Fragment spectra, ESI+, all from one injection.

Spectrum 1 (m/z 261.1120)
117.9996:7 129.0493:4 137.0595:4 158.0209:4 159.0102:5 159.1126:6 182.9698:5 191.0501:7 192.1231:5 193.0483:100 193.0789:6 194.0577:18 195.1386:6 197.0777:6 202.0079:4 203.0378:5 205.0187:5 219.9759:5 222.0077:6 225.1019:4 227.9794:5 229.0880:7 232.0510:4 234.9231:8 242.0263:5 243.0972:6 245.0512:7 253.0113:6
Likely formula C15H16O4 ([M+H]+, ion C15H17O4+). Confidence 0.91. RT 396 s.
Fragment ions: 193.0483 = C10H9O4+ (C5H8 lost); 137.0595 = C8H9O2+ (C7H8O2 lost)

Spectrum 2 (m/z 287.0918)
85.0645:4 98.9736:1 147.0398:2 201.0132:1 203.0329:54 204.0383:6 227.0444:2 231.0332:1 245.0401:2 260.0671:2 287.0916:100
Likely formula C16H14O5 ([M+H]+, ion C16H15O5+). Likely class: Coumarins and derivatives. Confidence 0.95. RT 303 s.
Fragment ions: 287.0916 = C16H15O5+ (precursor); 203.0329 = C11H7O4+ (C5H8O lost); 85.0645 = C5H9O+

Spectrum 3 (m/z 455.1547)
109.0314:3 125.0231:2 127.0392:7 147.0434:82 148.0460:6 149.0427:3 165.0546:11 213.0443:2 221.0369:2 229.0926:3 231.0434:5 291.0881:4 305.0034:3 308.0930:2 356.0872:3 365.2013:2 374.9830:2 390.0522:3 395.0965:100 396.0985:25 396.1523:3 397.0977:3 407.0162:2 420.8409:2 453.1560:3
Likely formula C21H26O11 ([M+H]+, ion C21H27O11+). Confidence 0.95. RT 178 s.
Fragment ions: 395.0965 = C18H19O10+ (C3H8O lost); 165.0546 = C9H9O3+; 147.0434 = C9H7O2+; 127.0392 = C6H7O3+

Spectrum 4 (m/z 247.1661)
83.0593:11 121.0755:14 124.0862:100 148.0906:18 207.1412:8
The ion is C12H19N6+. Confidence 0.97. RT 872 s.
Fragment ions: 124.0862 = C6H10N3+ (C6H9N3 lost); 121.0755 = C7H9N2+ (C5H10N4 lost); 83.0593 = C4H7N2+ (C8H12N4 lost)

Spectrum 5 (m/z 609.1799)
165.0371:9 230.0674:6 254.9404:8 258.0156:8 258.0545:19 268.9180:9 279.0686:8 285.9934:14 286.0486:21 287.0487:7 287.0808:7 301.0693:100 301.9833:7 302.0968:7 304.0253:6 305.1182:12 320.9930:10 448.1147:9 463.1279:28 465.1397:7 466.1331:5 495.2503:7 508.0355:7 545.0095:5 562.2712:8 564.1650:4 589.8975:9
The ion is C28H33O15+. Likely class: Flavonoids. Confidence 1.00. RT 169 s.
Fragment ions: 465.1397 = C22H25O11+ (C6H8O4 lost); 320.9930 = C6H9O15+; 305.1182 = C20H17O3+; 301.0693 = C16H13O6+; 279.0686 = C10H15O9+

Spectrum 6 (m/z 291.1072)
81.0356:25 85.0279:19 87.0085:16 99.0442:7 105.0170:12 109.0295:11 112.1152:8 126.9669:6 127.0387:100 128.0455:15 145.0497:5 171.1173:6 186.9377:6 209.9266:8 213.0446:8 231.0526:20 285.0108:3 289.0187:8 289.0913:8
The ion is C12H19O8+. Confidence 1.00. RT 81 s.
Possible structures for C12H20O9 [M+H-H2O]+ (probability): CC(C)OC1OC(COC(=O)CC(=O)O)C(O)C(O)C1O (in silico) 0.18; not listed 0.82
Fragment ions: 145.0497 = C6H9O4+ (C6H10O4 lost); 127.0387 = C6H7O3+ (C6H12O5 lost); 105.0170 = C3H5O4+ (C9H14O4 lost); 99.0442 = C5H7O2+ (C7H12O6 lost); 87.0085 = C3H3O3+; 85.0279 = C4H5O2+

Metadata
Organism: Citrus medica
Mass spectrometer: maXis 4G
Material: leaf
Extract: ethanol
Strain: Citron
Study: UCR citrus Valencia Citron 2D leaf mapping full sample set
